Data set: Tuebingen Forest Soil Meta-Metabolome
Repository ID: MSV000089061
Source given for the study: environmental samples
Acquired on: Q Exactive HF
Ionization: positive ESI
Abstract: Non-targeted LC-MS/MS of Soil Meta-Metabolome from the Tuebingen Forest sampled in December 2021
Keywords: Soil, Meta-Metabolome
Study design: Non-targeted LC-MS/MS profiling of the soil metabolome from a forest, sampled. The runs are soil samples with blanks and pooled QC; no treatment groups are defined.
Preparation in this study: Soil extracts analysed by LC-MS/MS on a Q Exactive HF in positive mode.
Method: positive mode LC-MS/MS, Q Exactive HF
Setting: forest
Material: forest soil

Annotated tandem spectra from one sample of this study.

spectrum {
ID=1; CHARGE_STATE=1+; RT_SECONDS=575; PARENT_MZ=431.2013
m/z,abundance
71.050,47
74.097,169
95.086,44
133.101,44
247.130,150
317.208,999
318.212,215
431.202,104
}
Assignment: Not annotated.

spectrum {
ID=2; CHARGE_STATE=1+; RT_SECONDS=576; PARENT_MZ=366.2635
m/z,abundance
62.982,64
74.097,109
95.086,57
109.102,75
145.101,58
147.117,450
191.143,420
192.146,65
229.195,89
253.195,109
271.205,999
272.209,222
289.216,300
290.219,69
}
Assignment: Ion C21H36NO4+, likely [M+NH4]+ of C21H32O4; structure open. (p = 0.98).
Peaks: m/z 95.086 C7H11+; m/z 109.102 C8H13+; m/z 145.101 C11H13+; m/z 147.117 C11H15+; m/z 191.143 C13H19O+; m/z 229.195 C17H25+; m/z 253.195 C19H25+; m/z 271.205 C19H27O+ loss of C2H9NO3; m/z 289.216 C19H29O2+ loss of C2H7NO2

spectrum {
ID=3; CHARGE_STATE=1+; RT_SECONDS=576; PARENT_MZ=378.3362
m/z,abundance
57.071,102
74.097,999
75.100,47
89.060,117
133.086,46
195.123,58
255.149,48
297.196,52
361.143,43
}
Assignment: Ion formula C24H44NO2+; adduct and structure open. (p = 1.00).
Peaks: m/z 57.071 C4H9+

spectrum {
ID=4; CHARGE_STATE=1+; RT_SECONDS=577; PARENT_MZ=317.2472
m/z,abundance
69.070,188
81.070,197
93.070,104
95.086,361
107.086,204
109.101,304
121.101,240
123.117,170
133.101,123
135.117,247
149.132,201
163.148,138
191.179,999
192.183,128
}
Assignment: Ion formula C21H33O2+; adduct and structure open. (p = 0.98).
Peaks: m/z 69.070 C5H9+; m/z 81.070 C6H9+; m/z 93.070 C7H9+; m/z 95.086 C7H11+; m/z 107.086 C8H11+; m/z 109.101 C8H13+; m/z 123.117 C9H15+; m/z 135.117 C10H15+; m/z 149.132 C11H17+; m/z 163.148 C12H19+; m/z 191.179 C14H23+

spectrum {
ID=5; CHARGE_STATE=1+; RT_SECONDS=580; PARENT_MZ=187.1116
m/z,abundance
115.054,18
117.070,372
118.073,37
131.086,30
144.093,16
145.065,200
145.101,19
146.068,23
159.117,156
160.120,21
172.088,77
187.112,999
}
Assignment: Ion formula C13H15O+; adduct and structure open. (p = 1.00).
Peaks: m/z 115.054 C9H7+ loss of C4H8O; m/z 117.070 C9H9+ loss of C4H6O; m/z 131.086 C10H11+ loss of C3H4O; m/z 145.065 C10H9O+ loss of C3H6; m/z 145.101 C11H13+ loss of C2H2O; m/z 159.117 C12H15+ loss of CO; m/z 172.088 C12H12O+•; m/z 187.112 precursor

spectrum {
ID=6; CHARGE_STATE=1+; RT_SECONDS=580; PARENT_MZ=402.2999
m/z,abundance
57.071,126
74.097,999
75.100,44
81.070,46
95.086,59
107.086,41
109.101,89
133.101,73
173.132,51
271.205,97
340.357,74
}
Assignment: Ion formula C25H40NO3+; adduct and structure open. (p = 1.00).
Peaks: m/z 57.071 C4H9+; m/z 81.070 C6H9+; m/z 95.086 C7H11+; m/z 107.086 C8H11+; m/z 109.101 C8H13+; m/z 173.132 C13H17+; m/z 271.205 C19H27O+

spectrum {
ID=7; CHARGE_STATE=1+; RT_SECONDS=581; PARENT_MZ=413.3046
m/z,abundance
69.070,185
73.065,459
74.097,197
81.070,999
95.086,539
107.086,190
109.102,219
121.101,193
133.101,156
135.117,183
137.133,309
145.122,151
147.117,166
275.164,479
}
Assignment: Ion formula C27H41O3+; adduct and structure open. (p = 1.00).
Peaks: m/z 69.070 C5H9+; m/z 73.065 C4H9O+; m/z 81.070 C6H9+; m/z 95.086 C7H11+; m/z 107.086 C8H11+; m/z 109.102 C8H13+; m/z 135.117 C10H15+; m/z 137.133 C10H17+; m/z 145.122 C8H17O2+; m/z 147.117 C11H15+; m/z 275.164 C17H23O3+

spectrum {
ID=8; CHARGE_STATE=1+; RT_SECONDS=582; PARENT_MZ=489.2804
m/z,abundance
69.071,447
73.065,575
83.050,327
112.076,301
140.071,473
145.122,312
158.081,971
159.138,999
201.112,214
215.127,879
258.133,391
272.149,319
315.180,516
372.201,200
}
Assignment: Ion C23H41N2O9+, likely [M+NH4]+ of C23H37NO9; structure open. Likely class: Peptidomimetics. (p = 0.99).
Peaks: m/z 69.071 C5H9+; m/z 73.065 C4H9O+; m/z 83.050 C5H7O+; m/z 112.076 C6H10NO+; m/z 140.071 C7H10NO2+; m/z 145.122 C8H17O2+; m/z 158.081 C7H12NO3+; m/z 159.138 C9H19O2+; m/z 215.127 C11H19O4+; m/z 258.133 C12H20NO5+; m/z 315.180 C16H27O6+
